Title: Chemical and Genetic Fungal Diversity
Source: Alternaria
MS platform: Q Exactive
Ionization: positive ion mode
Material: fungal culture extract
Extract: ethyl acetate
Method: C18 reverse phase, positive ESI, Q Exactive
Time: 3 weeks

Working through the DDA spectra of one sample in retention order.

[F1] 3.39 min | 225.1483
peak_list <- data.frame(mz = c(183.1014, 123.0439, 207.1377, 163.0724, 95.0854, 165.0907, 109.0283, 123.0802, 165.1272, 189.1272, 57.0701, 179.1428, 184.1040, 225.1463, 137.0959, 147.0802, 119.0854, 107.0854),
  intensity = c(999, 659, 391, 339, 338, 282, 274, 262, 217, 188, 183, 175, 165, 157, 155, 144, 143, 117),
  annotation = c("C10H15O3+ (C3H6 lost)", "C7H7O2+", "C13H19O2+ (H2O lost)", NA, "C7H11+", "C10H13O2+ (C3H8O lost)", "C6H5O2+", "C8H11O+", "C11H17O+ (C2H4O2 lost)", "C13H17O+ (2 H2O lost)", "C4H9+", "C12H19O+ (CH2O2 lost)", NA, "C13H21O3+ precursor", "C9H13O+ (C4H8O2 lost)", "C10H11O+ (C3H10O2 lost)", "C9H11+", "C8H11+"))
Annotation: The ion is C13H21O3+.

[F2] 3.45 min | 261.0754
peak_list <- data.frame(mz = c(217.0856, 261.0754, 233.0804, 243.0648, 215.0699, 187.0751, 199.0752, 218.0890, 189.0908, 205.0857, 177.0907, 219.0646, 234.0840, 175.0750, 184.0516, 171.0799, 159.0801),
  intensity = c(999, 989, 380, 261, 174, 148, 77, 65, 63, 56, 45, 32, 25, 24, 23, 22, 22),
  annotation = c("C13H13O3+ (CO2 lost)", "C14H13O5+ precursor", "C13H13O4+ (CO lost)", "C14H11O4+ (H2O lost)", "C13H11O3+ (CH2O2 lost)", "C12H11O2+ (C2H2O3 lost)", "C13H11O2+ (CH2O3 lost)", NA, "C12H13O2+ (C2O3 lost)", "C12H13O3+ (C2O2 lost)", "C11H13O2+ (C3O3 lost)", NA, NA, NA, NA, NA, NA))
Annotation: Ion C14H13O5+, likely [M+H]+ of C14H12O5; structure open.
Chance of each structure: 1-deoxyrubralactone, COc1cc(O)c2c(=O)oc3c(c2c1)C(C)CC3=O as [M+H]+ 0.19; Alternarienonic acid, COc1cc(O)c(C(=O)O)c(C2=C(C)CC(O)C2=O)c1 as [M+H-H2O]+ 0.07; not listed 0.74

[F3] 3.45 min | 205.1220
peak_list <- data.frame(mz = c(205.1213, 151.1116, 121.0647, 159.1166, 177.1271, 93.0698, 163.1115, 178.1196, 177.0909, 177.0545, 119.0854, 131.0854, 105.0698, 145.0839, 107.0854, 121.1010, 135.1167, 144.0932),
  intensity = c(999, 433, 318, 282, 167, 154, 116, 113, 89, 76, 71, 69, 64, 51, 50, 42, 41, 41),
  annotation = c("C13H17O2+ precursor", "C10H15O+ (C3H2O lost)", "C8H9O+ (C5H8O lost)", "C12H15+ (CH2O2 lost)", "C12H17O+ (CO lost)", "C7H9+", "C11H15O+ (C2H2O lost)", NA, "C11H13O2+ (C2H4 lost)", NA, "C9H11+ (C4H6O2 lost)", "C10H11+ (C3H6O2 lost)", "C8H9+", NA, "C8H11+ (C5H6O2 lost)", NA, "C10H15+ (C3H2O2 lost)", NA))
Annotation: The ion is C13H17O2+.

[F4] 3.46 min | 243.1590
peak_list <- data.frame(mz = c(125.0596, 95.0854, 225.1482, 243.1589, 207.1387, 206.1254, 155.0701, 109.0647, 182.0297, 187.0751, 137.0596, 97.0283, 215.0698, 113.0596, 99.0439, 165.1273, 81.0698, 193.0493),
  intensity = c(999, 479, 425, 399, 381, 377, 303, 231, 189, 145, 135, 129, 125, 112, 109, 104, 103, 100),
  annotation = c("C7H9O2+", "C7H11+", "C13H21O3+ (H2O lost)", "C13H23O4+ precursor", NA, NA, "C8H11O3+ (C5H12O lost)", "C7H9O+", NA, NA, NA, "C5H5O2+", NA, "C6H9O2+", "C5H7O2+", "C11H17O+ (C2H6O3 lost)", "C6H9+", NA))
Annotation: The ion is C13H23O4+.

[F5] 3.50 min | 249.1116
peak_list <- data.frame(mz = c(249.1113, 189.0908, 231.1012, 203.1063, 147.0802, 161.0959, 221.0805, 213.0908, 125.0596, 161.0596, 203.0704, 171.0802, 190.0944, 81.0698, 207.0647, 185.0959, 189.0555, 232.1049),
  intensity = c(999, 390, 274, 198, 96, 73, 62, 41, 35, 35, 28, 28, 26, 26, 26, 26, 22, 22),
  annotation = c("C14H17O4+ precursor", "C12H13O2+ (C2H4O2 lost)", "C14H15O3+ (H2O lost)", "C13H15O2+ (CH2O2 lost)", "C10H11O+", "C11H13O+ (C3H4O3 lost)", "C12H13O4+ (C2H4 lost)", "C14H13O2+ (2 H2O lost)", "C7H9O2+", "C10H9O2+ (C4H8O2 lost)", "C12H11O3+ (C2H6O lost)", "C12H11O+ (C2H6O3 lost)", NA, "C6H9+", "C11H11O4+ (C3H6 lost)", "C13H13O+ (CH2O2 + H2O lost)", NA, NA))
Annotation: Ion C14H17O4+, likely [M+H]+ of C14H16O4; structure open.
Chance of each structure for C14H16O4 [M+H]+: CC1=C2CC34CC(=O)OC3CC(C)(O4)C2CC1=O 0.13; Dykellic acid, C=C1C=C(CCC(=O)O)C(=O)OC1C=CC=CC 0.04; CC1CCC23CC(=O)OC2C2(C)C(=O)C=CC12O3 0.03; not listed 0.80

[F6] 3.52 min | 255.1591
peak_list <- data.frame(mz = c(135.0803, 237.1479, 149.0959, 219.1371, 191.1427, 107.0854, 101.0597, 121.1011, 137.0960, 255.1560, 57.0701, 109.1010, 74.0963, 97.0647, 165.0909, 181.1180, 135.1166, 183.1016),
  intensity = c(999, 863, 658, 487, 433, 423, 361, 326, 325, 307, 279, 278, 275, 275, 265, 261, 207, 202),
  annotation = c("C9H11O+", "C14H21O3+ (H2O lost)", "C10H13O+", "C14H19O2+ (2 H2O lost)", "C13H19O+ (CH2O2 + H2O lost)", "C8H11+", "C5H9O2+", NA, "C9H13O+", "C14H23O4+ precursor", "C4H9+", "C8H13+", NA, "C6H9O+", "C10H13O2+ (C4H10O2 lost)", NA, "C10H15+", "C10H15O3+ (C4H8O lost)"))
Annotation: The ion is C14H23O4+.

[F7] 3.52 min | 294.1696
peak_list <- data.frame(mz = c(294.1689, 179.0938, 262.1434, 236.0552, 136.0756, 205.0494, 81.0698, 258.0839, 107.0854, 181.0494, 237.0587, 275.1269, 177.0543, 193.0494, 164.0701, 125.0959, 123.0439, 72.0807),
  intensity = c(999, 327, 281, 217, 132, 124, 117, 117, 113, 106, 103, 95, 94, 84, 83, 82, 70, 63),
  annotation = c("C16H24NO4+ precursor", "C10H13NO2+•", "C15H20NO3+ (CH4O lost)", NA, "C8H10NO+", NA, "C6H9+", NA, "C8H11+", "C9H9O4+", NA, NA, "C10H9O3+", "C10H9O4+", "C9H10NO2+", "C8H13O+", "C7H7O2+", "C4H10N+"))
Annotation: The ion is C16H24NO4+.

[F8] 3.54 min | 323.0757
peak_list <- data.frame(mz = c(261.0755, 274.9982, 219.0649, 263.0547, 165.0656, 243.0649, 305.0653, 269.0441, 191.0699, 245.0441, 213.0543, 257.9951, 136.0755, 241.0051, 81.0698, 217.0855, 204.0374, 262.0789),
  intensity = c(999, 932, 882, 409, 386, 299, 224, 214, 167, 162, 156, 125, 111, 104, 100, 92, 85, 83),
  annotation = c("C14H13O5+ (CH2O3 lost)", NA, "C12H11O4+", "C13H11O6+ (C2H4O2 lost)", NA, "C14H11O4+ (CH4O4 lost)", "C15H13O7+ (H2O lost)", "C15H9O5+ (3 H2O lost)", "C11H11O3+", "C13H9O5+ (C2H6O3 lost)", "C13H9O3+", NA, NA, NA, "C6H9+", "C13H13O3+", NA, NA))
Annotation: Ion C15H15O8+, likely [M+H]+ of C15H14O8; structure open.
Chance of each structure for C15H14O8 [M+H]+: COc1cc(O)c(C(=O)O)c(C2=CC(=O)OC2(C)CC(=O)O)c1 0.32; COc1cc(O)c2c(c1)C1(CC(=O)O)OC(=O)CC1(C)OC2=O 0.08; COc1cc(O)c2c(c1)C(=CC(=O)O)C(C)(CC(=O)O)OC2=O 0.06; not listed 0.54

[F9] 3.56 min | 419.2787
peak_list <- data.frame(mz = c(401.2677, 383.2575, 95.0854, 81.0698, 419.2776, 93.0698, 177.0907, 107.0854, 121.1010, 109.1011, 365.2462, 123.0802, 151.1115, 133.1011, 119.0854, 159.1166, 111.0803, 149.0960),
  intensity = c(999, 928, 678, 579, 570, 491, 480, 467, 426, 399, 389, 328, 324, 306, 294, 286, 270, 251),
  annotation = c("C25H37O4+ (H2O lost)", "C25H35O3+ (2 H2O lost)", "C7H11+", "C6H9+", "C25H39O5+ precursor", "C7H9+", "C11H13O2+", "C8H11+", NA, "C8H13+", "C25H33O2+ (3 H2O lost)", "C8H11O+", "C10H15O+", "C10H13+", "C9H11+", "C12H15+", "C7H11O+", "C10H13O+"))
Annotation: Ion C25H39O5+, likely [M+H]+ of C25H38O5; structure open.

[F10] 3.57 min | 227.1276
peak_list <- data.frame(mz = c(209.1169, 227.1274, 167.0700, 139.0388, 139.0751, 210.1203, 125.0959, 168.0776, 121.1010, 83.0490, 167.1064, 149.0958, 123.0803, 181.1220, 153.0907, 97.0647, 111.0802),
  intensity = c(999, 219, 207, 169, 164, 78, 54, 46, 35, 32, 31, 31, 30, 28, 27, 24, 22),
  annotation = c("C12H17O3+ (H2O lost)", "C12H19O4+ precursor", "C9H11O3+ (C3H8O lost)", "C7H7O3+ (C5H12O lost)", "C8H11O2+ (C4H8O2 lost)", NA, "C8H13O+", NA, NA, NA, NA, NA, NA, NA, NA, NA, NA))
Annotation: Ion C12H19O4+, likely [M+H]+ of C12H18O4; structure open.
Chance of each structure for C12H18O4 [M+H]+: Scopupyrone, COc1cc(C(C)CC(C)O)oc(=O)c1C 0.31; not listed 0.69

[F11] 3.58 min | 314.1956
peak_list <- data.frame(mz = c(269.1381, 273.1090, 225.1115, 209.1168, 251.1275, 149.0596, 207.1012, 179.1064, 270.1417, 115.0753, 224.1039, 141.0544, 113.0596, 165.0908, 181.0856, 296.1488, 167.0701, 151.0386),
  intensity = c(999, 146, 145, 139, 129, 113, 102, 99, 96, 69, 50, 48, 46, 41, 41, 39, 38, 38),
  annotation = c("C14H21O5+ (C2H7N lost)", NA, "C12H17O4+ (C4H11NO lost)", "C12H17O3+", "C14H19O4+ (C2H9NO lost)", "C9H9O2+", NA, "C11H15O2+", NA, "C6H11O2+", NA, "C7H9O3+", "C6H9O2+", "C10H13O2+", "C10H13O3+", NA, NA, NA))
Annotation: The ion is C16H28NO5+.

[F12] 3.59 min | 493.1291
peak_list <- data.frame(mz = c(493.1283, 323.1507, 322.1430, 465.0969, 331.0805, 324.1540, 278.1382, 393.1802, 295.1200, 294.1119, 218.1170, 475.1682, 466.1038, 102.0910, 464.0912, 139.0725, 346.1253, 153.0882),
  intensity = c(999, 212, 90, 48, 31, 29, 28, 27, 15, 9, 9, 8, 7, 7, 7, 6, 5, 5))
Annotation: No annotation.

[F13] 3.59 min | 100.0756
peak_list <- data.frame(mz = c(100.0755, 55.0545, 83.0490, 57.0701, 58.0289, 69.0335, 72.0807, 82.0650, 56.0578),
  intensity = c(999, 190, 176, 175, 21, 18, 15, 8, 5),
  annotation = c("C5H10NO+ precursor", "C4H7+ (CH3NO lost)", "C5H7O+ (NH3 lost)", "C4H9+ (HNCO lost)", "C2H4NO+ (C3H6 lost)", "C4H5O+ (CH5N lost)", "C4H10N+ (CO lost)", "C5H8N+ (H2O lost)", NA))
Annotation: The ion is C5H10NO+.

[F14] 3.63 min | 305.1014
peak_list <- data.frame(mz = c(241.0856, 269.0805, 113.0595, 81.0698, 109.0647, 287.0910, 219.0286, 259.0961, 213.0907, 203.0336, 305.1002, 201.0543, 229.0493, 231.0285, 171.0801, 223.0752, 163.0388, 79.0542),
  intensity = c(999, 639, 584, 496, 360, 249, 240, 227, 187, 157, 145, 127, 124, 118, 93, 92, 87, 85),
  annotation = c("C15H13O3+ (CH2O2 + H2O lost)", "C16H13O4+ (2 H2O lost)", "C6H9O2+", "C6H9+", "C7H9O+", "C16H15O5+ (H2O lost)", "C11H7O5+ (C5H10O lost)", "C15H15O4+ (CH2O2 lost)", "C14H13O2+ (C2H4O4 lost)", "C11H7O4+", "C16H17O6+ precursor", "C12H9O3+", "C13H9O4+ (C3H8O2 lost)", "C12H7O5+ (C4H10O lost)", "C12H11O+", "C15H11O2+ (CH6O4 lost)", "C9H7O3+", "C6H7+"))
Annotation: Ion C16H17O6+, likely [M+H]+ of C16H16O6; structure open.
Chance of each structure for C16H16O6 [M+H]+: Coryoctalactone E, CC(O)CC=CC1=CC(=O)c2c(O)cc(O)cc2CC(=O)O1 0.08; Curvulone A, CC1CCC(=O)CC2Oc3cc(O)cc(c3C2=O)CC(=O)O1 0.04; not listed 0.88

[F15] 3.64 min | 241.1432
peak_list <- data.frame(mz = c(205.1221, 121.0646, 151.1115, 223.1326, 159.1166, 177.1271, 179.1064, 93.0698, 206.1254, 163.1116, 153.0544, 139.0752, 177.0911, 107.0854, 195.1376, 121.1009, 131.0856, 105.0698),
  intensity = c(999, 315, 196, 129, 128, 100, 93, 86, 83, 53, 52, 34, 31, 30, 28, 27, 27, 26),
  annotation = c("C13H17O2+ (2 H2O lost)", "C8H9O+", "C10H15O+ (C3H6O3 lost)", "C13H19O3+ (H2O lost)", "C12H15+ (CH6O4 lost)", "C12H17O+ (CH2O2 + H2O lost)", "C11H15O2+ (C2H6O2 lost)", "C7H9+", NA, "C11H15O+ (C2H6O3 lost)", "C8H9O3+ (C5H12O lost)", NA, NA, NA, NA, NA, NA, NA))
Annotation: Ion C13H21O4+, likely [M+H]+ of C13H20O4; structure open.

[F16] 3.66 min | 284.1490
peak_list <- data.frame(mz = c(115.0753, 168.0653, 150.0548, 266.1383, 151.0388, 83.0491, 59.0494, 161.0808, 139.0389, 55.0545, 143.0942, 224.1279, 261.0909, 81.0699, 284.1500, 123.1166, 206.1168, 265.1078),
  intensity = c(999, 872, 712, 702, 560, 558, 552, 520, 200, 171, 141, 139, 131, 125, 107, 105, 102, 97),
  annotation = c("C6H11O2+", "C8H10NO3+", "C8H8NO2+", "C14H20NO4+ (H2O lost)", "C8H7O3+", "C5H7O+", "C3H7O+", "C7H13O4+", "C7H7O3+", "C4H7+", NA, "C12H18NO3+ (C2H4O2 lost)", NA, "C6H9+", "C14H22NO5+ precursor", "C9H15+", "C12H16NO2+ (C2H6O3 lost)", NA))
Annotation: The ion is C14H22NO5+.

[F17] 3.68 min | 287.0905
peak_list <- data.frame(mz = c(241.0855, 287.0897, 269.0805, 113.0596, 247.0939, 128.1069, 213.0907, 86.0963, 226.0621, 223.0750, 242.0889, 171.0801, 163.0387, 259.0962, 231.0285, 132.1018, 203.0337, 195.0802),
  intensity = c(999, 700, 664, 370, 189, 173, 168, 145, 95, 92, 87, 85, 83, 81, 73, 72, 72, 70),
  annotation = c("C15H13O3+ (CH2O2 lost)", "C16H15O5+ precursor", "C16H13O4+ (H2O lost)", "C6H9O2+", NA, NA, "C14H13O2+ (C2H2O3 lost)", NA, NA, "C15H11O2+ (CH2O2 + H2O lost)", NA, "C12H11O+", "C9H7O3+", "C15H15O4+ (CO lost)", "C12H7O5+ (C4H8 lost)", NA, "C11H7O4+ (C5H8O lost)", "C14H11O+ (C2H4O4 lost)"))
Annotation: The ion is best explained as C16H15O5+. Co-elutes with F14, which gives this ion as a fragment: possibly formed in the source.

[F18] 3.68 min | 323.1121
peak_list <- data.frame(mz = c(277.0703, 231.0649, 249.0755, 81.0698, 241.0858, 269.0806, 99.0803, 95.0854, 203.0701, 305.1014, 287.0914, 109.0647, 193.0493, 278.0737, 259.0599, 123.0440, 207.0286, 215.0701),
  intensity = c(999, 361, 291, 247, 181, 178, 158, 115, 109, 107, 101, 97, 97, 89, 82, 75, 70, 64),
  annotation = c("C14H13O6+ (C2H6O lost)", "C13H11O4+ (C3H8O3 lost)", "C13H13O5+ (C3H6O2 lost)", "C6H9+", "C15H13O3+ (CH6O4 lost)", "C16H13O4+ (3 H2O lost)", "C6H11O+", "C7H11+", "C12H11O3+", "C16H17O6+ (H2O lost)", "C16H15O5+ (2 H2O lost)", "C7H9O+", "C10H9O4+", NA, "C14H11O5+ (C2H8O2 lost)", "C7H7O2+", "C10H7O5+", "C13H11O3+"))
Annotation: The ion is C16H19O7+.

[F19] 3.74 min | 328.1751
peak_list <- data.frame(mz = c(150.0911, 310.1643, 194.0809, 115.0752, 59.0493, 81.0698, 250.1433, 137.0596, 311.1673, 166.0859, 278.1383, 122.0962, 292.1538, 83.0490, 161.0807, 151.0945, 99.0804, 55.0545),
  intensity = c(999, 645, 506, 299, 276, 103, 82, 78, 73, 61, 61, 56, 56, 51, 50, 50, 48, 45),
  annotation = c("C9H12NO+", "C16H24NO5+ (H2O lost)", "C10H12NO3+", "C6H11O2+", "C3H7O+", "C6H9+", "C14H20NO3+ (C2H6O3 lost)", "C8H9O2+", NA, "C9H12NO2+", "C15H20NO4+ (CH6O2 lost)", "C8H12N+", "C16H22NO4+ (2 H2O lost)", "C5H7O+", "C7H13O4+", NA, "C6H11O+", "C4H7+"))
Annotation: The ion is C16H26NO6+.

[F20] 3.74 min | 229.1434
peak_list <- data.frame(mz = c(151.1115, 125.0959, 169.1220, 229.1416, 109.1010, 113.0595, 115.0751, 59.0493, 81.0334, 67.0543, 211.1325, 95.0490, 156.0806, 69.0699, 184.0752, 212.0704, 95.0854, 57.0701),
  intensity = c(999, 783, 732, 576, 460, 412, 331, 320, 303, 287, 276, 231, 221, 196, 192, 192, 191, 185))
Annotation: No annotation.
